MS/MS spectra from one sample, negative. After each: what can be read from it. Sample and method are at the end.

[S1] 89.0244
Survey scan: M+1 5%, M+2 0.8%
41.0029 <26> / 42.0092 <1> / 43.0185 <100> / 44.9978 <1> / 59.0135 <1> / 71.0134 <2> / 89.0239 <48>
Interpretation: Composition C3H5O3-; not identified further. Retention time: 1.7 min. CE 35.
Peak formulas, by exact mass: 41.0029: C2HO- (loss of CH4O2) | 43.0185: C2H3O- (loss of CH2O2) | 89.0239: C3H5O3- precursor

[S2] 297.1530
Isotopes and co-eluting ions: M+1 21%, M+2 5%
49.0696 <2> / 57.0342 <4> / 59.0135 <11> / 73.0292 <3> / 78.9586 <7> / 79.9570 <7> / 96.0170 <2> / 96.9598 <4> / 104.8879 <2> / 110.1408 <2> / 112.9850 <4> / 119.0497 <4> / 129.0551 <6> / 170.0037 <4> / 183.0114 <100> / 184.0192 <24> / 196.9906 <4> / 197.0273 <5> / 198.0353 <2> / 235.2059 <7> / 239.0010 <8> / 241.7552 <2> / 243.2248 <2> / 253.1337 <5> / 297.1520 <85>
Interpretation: C16H25O3S-; most likely C16H26O3S as [M-H]-. No structure assigned. Likely class: Benzene and substituted derivatives. Retention time: 1.7 min. CE 35.
Peak formulas, by exact mass: 59.0135: C2H3O2- | 129.0551: C6H9O3- (loss of C10H16S) | 183.0114: C8H7O3S- (loss of C8H18) | 184.0192: C8H8O3S-• | 197.0273: C9H9O3S- (loss of C7H16) | 297.1520: C16H25O3S- precursor
Chance of each structure for C16H26O3S [M-H]-: 11% 4-decan-3-ylbenzenesulfonic acid, CCCCCCCC(CC)c1ccc(S(=O)(=O)O)cc1 | 7% 4-decan-2-ylbenzenesulfonic acid, CCCCCCCCC(C)c1ccc(S(=O)(=O)O)cc1 | 5% 4-decylbenzenesulfonic acid, CCCCCCCCCCc1ccc(S(=O)(=O)O)cc1 | 4% 4-decan-5-ylbenzenesulfonic acid, CCCCCC(CCCC)c1ccc(S(=O)(=O)O)cc1 | 4% C10-LAS, CCCCCCC(CCC)c1ccc(S(=O)(=O)O)cc1 | 69% none of these

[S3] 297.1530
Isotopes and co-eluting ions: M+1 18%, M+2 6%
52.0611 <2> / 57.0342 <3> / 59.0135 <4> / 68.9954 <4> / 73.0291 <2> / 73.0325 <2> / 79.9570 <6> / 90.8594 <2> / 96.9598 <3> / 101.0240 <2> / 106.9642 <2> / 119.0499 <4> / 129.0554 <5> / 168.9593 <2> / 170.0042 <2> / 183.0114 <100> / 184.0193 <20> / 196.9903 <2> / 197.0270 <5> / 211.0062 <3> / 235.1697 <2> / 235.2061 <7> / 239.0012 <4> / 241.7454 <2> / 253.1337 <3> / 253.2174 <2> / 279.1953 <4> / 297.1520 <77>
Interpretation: C16H25O3S-; most likely C16H26O3S as [M-H]-. No structure assigned. Retention time: 1.6 min. CE 35.
Peak formulas, by exact mass: 129.0554: C6H9O3- (loss of C10H16S) | 183.0114: C8H7O3S- (loss of C8H18) | 184.0193: C8H8O3S-• | 197.0270: C9H9O3S- (loss of C7H16) | 297.1520: C16H25O3S- precursor
Chance of each structure for C16H26O3S [M-H]-: 11% 4-decan-3-ylbenzenesulfonic acid, CCCCCCCC(CC)c1ccc(S(=O)(=O)O)cc1 | 7% 4-decan-2-ylbenzenesulfonic acid, CCCCCCCCC(C)c1ccc(S(=O)(=O)O)cc1 | 5% 4-decylbenzenesulfonic acid, CCCCCCCCCCc1ccc(S(=O)(=O)O)cc1 | 4% 4-decan-5-ylbenzenesulfonic acid, CCCCCC(CCCC)c1ccc(S(=O)(=O)O)cc1 | 4% C10-LAS, CCCCCCC(CCC)c1ccc(S(=O)(=O)O)cc1 | 69% none of these

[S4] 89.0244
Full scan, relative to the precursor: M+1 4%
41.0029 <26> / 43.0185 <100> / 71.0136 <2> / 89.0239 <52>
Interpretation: Composition C3H5O3-; not identified further. Retention time: 1.7 min. CE 35.
Peak formulas, by exact mass: 41.0029: C2HO- (loss of CH4O2) | 43.0185: C2H3O- (loss of CH2O2) | 89.0239: C3H5O3- precursor

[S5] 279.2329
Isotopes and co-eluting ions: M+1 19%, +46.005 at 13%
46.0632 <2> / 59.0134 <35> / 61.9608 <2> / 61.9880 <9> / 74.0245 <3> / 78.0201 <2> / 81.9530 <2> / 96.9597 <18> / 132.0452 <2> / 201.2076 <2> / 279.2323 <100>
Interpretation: Composition C18H31O2-; not identified further. Retention time: 1.4 min. CE 35.
Peak formulas, by exact mass: 59.0134: C2H3O2- | 279.2323: C18H31O2- precursor

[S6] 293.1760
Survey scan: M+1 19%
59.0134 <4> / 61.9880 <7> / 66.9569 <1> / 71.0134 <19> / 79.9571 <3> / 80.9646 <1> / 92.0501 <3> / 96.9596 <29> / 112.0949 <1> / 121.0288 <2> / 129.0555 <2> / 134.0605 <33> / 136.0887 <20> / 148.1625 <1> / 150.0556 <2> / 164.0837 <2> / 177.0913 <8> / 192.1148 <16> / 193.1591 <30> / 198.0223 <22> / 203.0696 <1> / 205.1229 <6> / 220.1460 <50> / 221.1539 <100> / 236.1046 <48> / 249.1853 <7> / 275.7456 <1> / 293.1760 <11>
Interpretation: C17H25O4-; most likely C17H26O4 as [M-H]-. No structure assigned. Retention time: 1.6 min. CE 35.
Peak formulas, by exact mass: 59.0134: C2H3O2- | 71.0134: C3H3O2- | 136.0887: C9H12O-• | 177.0913: C11H13O2- (loss of C6H12O2) | 192.1148: C12H16O2-• | 193.1591: C13H21O- (loss of C4H4O3) | 205.1229: C13H17O2- (loss of C4H8O2) | 220.1460: C14H20O2-• | 221.1539: C14H21O2- (loss of C3H4O2) | 236.1046: C13H16O4-• | 249.1853: C16H25O2- (loss of CO2) | 293.1760: C17H25O4- precursor
Chance of each structure for C17H26O4 [M-H]-: 24% CC(C)(C)C1=CC(O)(CCC(=O)O)C=C(C(C)(C)C)C1=O | 4% 2-(3,5-ditert-butyl-4-hydroxyphenoxy)propanoic acid, CC(Oc1cc(C(C)(C)C)c(O)c(C(C)(C)C)c1)C(=O)O | 72% none of these

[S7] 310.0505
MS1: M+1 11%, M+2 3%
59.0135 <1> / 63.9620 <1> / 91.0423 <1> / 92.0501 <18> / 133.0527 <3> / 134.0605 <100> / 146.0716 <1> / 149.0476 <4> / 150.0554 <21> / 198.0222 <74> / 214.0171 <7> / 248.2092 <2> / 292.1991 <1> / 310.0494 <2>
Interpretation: C12H12N3O5S-; most likely C12H13N3O5S as [M-H]-. No structure assigned. Retention time: 1.5 min. CE 35.
Peak formulas, by exact mass: 92.0501: C6H6N- | 134.0605: C8H8NO- (loss of C4H4N2O4S) | 150.0554: C8H8NO2- (loss of C4H4N2O3S) | 198.0222: C8H8NO3S- (loss of C4H4N2O2) | 214.0171: C8H8NO4S- (loss of C4H4N2O) | 310.0494: C12H12N3O5S- precursor
Chance of each structure for C12H13N3O5S [M-H]-: 32% N4-acetyl-5-hydroxysulfamethoxazole*, CC(=O)Nc1ccc(S(=O)(=O)Nc2cc(CO)on2)cc1 | 3% COc1cc(NS(=O)(=O)c2ccc(NC(C)=O)cc2)no1 (in silico) | 65% none of these

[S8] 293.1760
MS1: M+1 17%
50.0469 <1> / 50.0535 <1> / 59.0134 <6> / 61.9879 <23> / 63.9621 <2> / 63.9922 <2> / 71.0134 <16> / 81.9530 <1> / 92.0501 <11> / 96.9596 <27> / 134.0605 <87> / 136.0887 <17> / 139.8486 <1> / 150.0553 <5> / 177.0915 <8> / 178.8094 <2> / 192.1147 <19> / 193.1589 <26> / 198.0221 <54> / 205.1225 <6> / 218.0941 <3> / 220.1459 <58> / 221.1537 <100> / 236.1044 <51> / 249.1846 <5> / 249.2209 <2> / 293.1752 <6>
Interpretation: Composition C17H25O4-; not identified further. Retention time: 1.4 min. CE 35.
Peak formulas, by exact mass: 59.0134: C2H3O2- | 71.0134: C3H3O2- | 136.0887: C9H12O-• | 177.0915: C11H13O2- (loss of C6H12O2) | 192.1147: C12H16O2-• | 193.1589: C13H21O- (loss of C4H4O3) | 205.1225: C13H17O2- (loss of C4H8O2) | 220.1459: C14H20O2-• | 221.1537: C14H21O2- (loss of C3H4O2) | 236.1044: C13H16O4-• | 249.1846: C16H25O2- (loss of CO2) | 293.1752: C17H25O4- precursor

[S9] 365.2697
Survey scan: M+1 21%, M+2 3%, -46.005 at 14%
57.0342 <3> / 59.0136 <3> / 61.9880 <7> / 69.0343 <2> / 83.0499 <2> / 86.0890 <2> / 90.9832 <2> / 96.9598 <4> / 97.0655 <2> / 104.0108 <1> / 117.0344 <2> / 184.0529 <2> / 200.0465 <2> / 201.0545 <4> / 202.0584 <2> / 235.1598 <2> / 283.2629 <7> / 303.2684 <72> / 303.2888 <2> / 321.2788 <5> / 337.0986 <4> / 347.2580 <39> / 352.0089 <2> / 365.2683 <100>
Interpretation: Composition C22H37O4-; not identified further. Retention time: 1.4 min. CE 35.
Peak formulas, by exact mass: 57.0342: C3H5O- | 59.0136: C2H3O2- | 283.2629: C18H35O2- (loss of C4H2O2) | 303.2684: C21H35O- (loss of CH2O3) | 321.2788: C21H37O2- (loss of CO2) | 347.2580: C22H35O3- (loss of H2O) | 365.2683: C22H37O4- precursor

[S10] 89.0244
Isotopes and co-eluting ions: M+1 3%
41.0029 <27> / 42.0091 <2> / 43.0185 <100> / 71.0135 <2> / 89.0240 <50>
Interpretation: Composition C3H5O3-; not identified further. Retention time: 1.5 min. CE 35.
Peak formulas, by exact mass: 41.0029: C2HO- (loss of CH4O2) | 43.0185: C2H3O- (loss of CH2O2) | 89.0240: C3H5O3- precursor

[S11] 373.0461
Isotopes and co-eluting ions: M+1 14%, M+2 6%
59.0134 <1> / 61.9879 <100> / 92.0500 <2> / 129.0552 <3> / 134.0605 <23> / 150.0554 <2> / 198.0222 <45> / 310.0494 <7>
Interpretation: The ion is best explained as C12H13N4O8S-. Retention time: 1.7 min. CE 35.
Peak formulas, by exact mass: 134.0605: C8H8NO- | 198.0222: C8H8NO3S- (loss of C4H5N3O5)

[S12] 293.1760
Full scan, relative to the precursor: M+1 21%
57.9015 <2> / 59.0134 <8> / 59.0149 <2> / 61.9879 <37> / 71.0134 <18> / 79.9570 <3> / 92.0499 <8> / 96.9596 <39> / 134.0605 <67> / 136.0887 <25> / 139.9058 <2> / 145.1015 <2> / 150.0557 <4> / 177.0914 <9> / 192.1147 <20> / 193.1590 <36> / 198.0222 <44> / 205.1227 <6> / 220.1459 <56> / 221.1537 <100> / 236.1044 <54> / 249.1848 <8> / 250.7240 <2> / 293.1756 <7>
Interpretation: Composition C17H25O4-; not identified further. Retention time: 1.5 min. CE 35.
Peak formulas, by exact mass: 59.0134: C2H3O2- | 71.0134: C3H3O2- | 136.0887: C9H12O-• | 177.0914: C11H13O2- (loss of C6H12O2) | 192.1147: C12H16O2-• | 193.1590: C13H21O- (loss of C4H4O3) | 205.1227: C13H17O2- (loss of C4H8O2) | 220.1459: C14H20O2-• | 221.1537: C14H21O2- (loss of C3H4O2) | 236.1044: C13H16O4-• | 249.1848: C16H25O2- (loss of CO2) | 293.1756: C17H25O4- precursor

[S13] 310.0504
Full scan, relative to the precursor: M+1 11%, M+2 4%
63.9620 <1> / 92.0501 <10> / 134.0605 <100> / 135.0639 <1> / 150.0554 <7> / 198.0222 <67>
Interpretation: C12H12N3O5S-; most likely C12H13N3O5S as [M-H]-. No structure assigned. Retention time: 1.6 min. CE 35.
Peak formulas, by exact mass: 92.0501: C6H6N- | 134.0605: C8H8NO- (loss of C4H4N2O4S) | 150.0554: C8H8NO2- (loss of C4H4N2O3S) | 198.0222: C8H8NO3S- (loss of C4H4N2O2)
Chance of each structure for C12H13N3O5S [M-H]-: 32% N4-acetyl-5-hydroxysulfamethoxazole*, CC(=O)Nc1ccc(S(=O)(=O)Nc2cc(CO)on2)cc1 | 3% COc1cc(NS(=O)(=O)c2ccc(NC(C)=O)cc2)no1 (in silico) | 65% none of these

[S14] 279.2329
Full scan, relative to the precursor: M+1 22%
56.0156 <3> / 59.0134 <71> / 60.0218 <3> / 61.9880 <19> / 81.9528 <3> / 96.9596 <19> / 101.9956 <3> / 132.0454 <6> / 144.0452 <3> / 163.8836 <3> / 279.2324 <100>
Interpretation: Composition C18H31O2-; not identified further. Retention time: 1.5 min. CE 35.
Peak formulas, by exact mass: 59.0134: C2H3O2- | 279.2324: C18H31O2- precursor

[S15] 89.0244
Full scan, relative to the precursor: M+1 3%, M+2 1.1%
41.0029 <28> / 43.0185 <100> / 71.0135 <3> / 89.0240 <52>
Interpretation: Composition C3H5O3-; not identified further. Retention time: 1.6 min. CE 35.
Peak formulas, by exact mass: 41.0029: C2HO- (loss of CH4O2) | 43.0185: C2H3O- (loss of CH2O2) | 89.0240: C3H5O3- precursor

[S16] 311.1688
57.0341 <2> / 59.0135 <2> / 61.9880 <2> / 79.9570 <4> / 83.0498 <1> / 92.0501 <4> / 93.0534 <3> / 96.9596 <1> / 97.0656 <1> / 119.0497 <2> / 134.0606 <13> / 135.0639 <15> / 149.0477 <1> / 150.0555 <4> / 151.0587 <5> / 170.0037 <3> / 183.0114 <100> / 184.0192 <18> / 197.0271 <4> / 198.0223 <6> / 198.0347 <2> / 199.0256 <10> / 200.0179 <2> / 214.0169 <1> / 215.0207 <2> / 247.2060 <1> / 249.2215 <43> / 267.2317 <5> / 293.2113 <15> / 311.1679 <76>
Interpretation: C17H27O3S-; most likely C17H28O3S as [M-H]-. No structure assigned. Retention time: 1.4 min. CE 35.
Peak formulas, by exact mass: 151.0587: C9H11S- (loss of C8H16O3) | 183.0114: C8H7O3S- (loss of C9H20) | 184.0192: C8H8O3S-• | 311.1679: C17H27O3S- precursor
Chance of each structure for C17H28O3S [M-H]-: 7% 4-undecan-3-ylbenzenesulfonic acid, CCCCCCCCC(CC)c1ccc(S(=O)(=O)O)cc1 | 4% 4-undecan-6-ylbenzenesulfonic acid, CCCCCC(CCCCC)c1ccc(S(=O)(=O)O)cc1 | 3% C11-LAS, CCCCCCC(CCCC)c1ccc(S(=O)(=O)O)cc1 | 3% 4-undecan-4-ylbenzenesulfonic acid, CCCCCCCC(CCC)c1ccc(S(=O)(=O)O)cc1 (in silico) | 83% none of these

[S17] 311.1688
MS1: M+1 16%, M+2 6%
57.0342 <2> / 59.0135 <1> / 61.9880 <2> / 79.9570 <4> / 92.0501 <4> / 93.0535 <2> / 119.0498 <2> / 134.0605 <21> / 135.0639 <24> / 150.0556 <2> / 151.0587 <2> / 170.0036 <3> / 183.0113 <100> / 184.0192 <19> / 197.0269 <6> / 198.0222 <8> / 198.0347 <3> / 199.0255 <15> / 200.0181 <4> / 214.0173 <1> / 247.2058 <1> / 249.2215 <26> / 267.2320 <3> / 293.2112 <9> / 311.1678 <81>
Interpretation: C17H27O3S-; most likely C17H28O3S as [M-H]-. No structure assigned. Retention time: 1.5 min. CE 35.
Peak formulas, by exact mass: 183.0113: C8H7O3S- (loss of C9H20) | 184.0192: C8H8O3S-• | 197.0269: C9H9O3S- (loss of C8H18) | 311.1678: C17H27O3S- precursor
Chance of each structure for C17H28O3S [M-H]-: 5% 4-undecan-2-ylbenzenesulfonic acid, CCCCCCCCCC(C)c1ccc(S(=O)(=O)O)cc1 | 5% 4-undecan-3-ylbenzenesulfonic acid, CCCCCCCCC(CC)c1ccc(S(=O)(=O)O)cc1 | 3% 4-undecan-6-ylbenzenesulfonic acid, CCCCCC(CCCCC)c1ccc(S(=O)(=O)O)cc1 | 87% none of these

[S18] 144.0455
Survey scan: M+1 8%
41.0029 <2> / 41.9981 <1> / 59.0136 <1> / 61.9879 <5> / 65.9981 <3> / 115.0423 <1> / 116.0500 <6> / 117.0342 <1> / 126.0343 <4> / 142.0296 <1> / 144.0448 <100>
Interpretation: Composition C9H6NO-; not identified further. Retention time: 1.7 min. CE 35.
Peak formulas, by exact mass: 41.0029: C2HO- (loss of C7H5N) | 41.9981: CNO- (loss of C8H6) | 65.9981: C3NO- (loss of C6H6) | 115.0423: C8H5N-• | 116.0500: C8H6N- (loss of CO) | 117.0342: C8H5O- (loss of HCN) | 144.0448: C9H6NO- precursor

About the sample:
Organism or sample type: Homo sapiens
Instrument: Thermo Orbitrap Fusion Lumos Tribrid
Sample metadata: material: bone marrow serum; clinical group: leukemia, short-term responder to CD19 CAR T therapy; method: HILIC negative; time: day 28 after CAR T infusion; treatment: CD19 CAR T cell therapy; sample source: Bone marrow serum
Project: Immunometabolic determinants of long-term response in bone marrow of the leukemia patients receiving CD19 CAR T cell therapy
